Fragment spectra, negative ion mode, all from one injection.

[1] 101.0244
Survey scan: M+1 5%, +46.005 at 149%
101.0245; 44% (C4H5O3- (precursor)) / 73.0296; 7% (C3H5O2- (loss of CO)) / 71.0139; 11% (C3H3O2- (loss of CH2O)) /
59.0139; 5% (C2H3O2- (loss of C2H2O)) / 57.0346; 100% (C3H5O- (loss of CO2)) / 55.0191; 4% /
41.0033; 8% (C2HO- (loss of C2H4O2))
The ion is C4H5O3-. Elutes at 7.1 min. CE 77.

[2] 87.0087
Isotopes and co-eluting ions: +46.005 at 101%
87.0088; 100% (C3H3O3- (precursor)) / 59.0139; 4% (C2H3O2- (loss of CO)) / 54.9220; 3% /
41.0033; 13% (C2HO- (loss of CH2O2))
The ion is C3H3O3-. Elutes at 7.1 min. CE 77.

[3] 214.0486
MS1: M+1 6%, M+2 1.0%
174.9926; 6% / 155.0001; 16% / 142.0161; 53% /
141.0154; 5% / 140.0119; 32% (C2H7NO4P- (loss of C3H6O2)) / 80.9633; 77% /
78.9591; 100% (O3P-) / 59.0138; 17% (C2H3O2-)
The ion is C5H13NO6P-. Elutes at 7.1 min. CE 77.

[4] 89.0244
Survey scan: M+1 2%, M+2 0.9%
89.0244; 100% (C3H5O3- (precursor)) / 87.0089; 1% / 71.0138; 1% (C3H3O2- (loss of H2O)) /
60.9931; 1% / 59.0138; 2% (C2H3O2- (loss of CH2O)) / 44.9982; 1% /
43.0189; 16% (C2H3O- (loss of CH2O2)) / 41.0033; 4% (C2HO- (loss of CH4O2))
The ion is C3H5O3-. Elutes at 7.1 min. CE 77.

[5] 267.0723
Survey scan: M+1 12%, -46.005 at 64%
189.8682; 5% / 129.0197; 18% (C5H5O4-) / 87.0087; 100% (C3H3O3-) /
80.9652; 4% / 79.9174; 4% / 72.9931; 96% (C2HO3-) /
59.0140; 12% (C2H3O2-)
The ion is C9H15O9-. Elutes at 7.1 min. CE 77.

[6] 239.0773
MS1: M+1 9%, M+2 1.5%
179.0562; 51% (C6H11O6- (loss of C2H4O2)) / 161.0455; 13% (C6H9O5- (loss of C2H6O3)) / 87.0089; 8% (C3H3O3-) /
59.0139; 100% (C2H3O2-)
The ion is C8H15O8-. Likely class: Organooxygen compounds. Elutes at 7.1 min. CE 77.

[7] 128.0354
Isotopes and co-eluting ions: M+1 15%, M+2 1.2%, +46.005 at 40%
128.0355; 100% (C5H6NO3- (precursor)) / 84.0456; 1% (C4H6NO- (loss of CO2)) / 82.0299; 2% (C4H4NO- (loss of CH2O2))
The ion is C5H6NO3-. Elutes at 7.1 min. CE 77.

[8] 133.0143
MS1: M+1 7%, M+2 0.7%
133.0144; 56% (C4H5O5- (precursor)) / 115.0038; 100% (C4H3O4- (loss of H2O)) / 89.0244; 8% (C3H5O3- (loss of CO2)) /
72.9931; 12% (C2HO3- (loss of C2H4O2)) / 71.0139; 49% (C3H3O2- (loss of CH2O3)) / 43.0189; 6% (C2H3O- (loss of C2H2O4))
C4H6O5, seen as [M-H]-. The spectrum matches Malic acid, O=C(O)CC(O)C(=O)O (MSI level 2). Elutes at 7.2 min. CE 77.

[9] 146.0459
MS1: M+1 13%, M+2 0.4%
146.0460; 54% (C5H8NO4- (precursor)) / 128.0354; 52% (C5H6NO3- (loss of H2O)) / 102.0561; 100% (C4H8NO2- (loss of CO2))
The ion is C5H8NO4-. Elutes at 7.2 min. CE 77.

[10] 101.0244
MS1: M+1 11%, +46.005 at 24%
101.0245; 59% (C4H5O3- (precursor)) / 73.0295; 12% (C3H5O2- (loss of CO)) / 71.0139; 19% (C3H3O2- (loss of CH2O)) /
59.0139; 9% (C2H3O2- (loss of C2H2O)) / 57.0346; 100% (C3H5O- (loss of CO2)) / 55.0190; 5% (C3H3O- (loss of CH2O2)) /
41.0033; 9% (C2HO- (loss of C2H4O2))
The ion is C4H5O3-. Elutes at 7.2 min. CE 77.

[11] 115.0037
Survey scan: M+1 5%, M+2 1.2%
115.0038; 25% (C4H3O4- (precursor)) / 71.0139; 100% (C3H3O2- (loss of CO2))
The ion is C4H3O4-. May be an in-source fragment. Elutes at 7.2 min. CE 77.

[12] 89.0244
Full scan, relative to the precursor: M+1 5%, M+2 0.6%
89.0244; 100% (C3H5O3- (precursor)) / 87.0088; 1% / 71.0139; 1% (C3H3O2- (loss of H2O)) /
59.0139; 2% (C2H3O2- (loss of CH2O)) / 43.0189; 16% (C2H3O- (loss of CH2O2)) / 41.0033; 3% (C2HO- (loss of CH4O2))
The ion is C3H5O3-. May be an in-source fragment. Elutes at 7.2 min. CE 77.

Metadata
Organism: Mus musculus
MS platform: Thermo orbitrap exploris 240
Treatment: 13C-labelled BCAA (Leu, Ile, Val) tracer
Genotype: MBC knockout
Time: 2 h
Material: differentiated brown adipocytes
Sample: Cell; chromatography: HILIC; ACQUITY UPLC BEH Amide (100 × 2.1mm, 1.7um)
Study: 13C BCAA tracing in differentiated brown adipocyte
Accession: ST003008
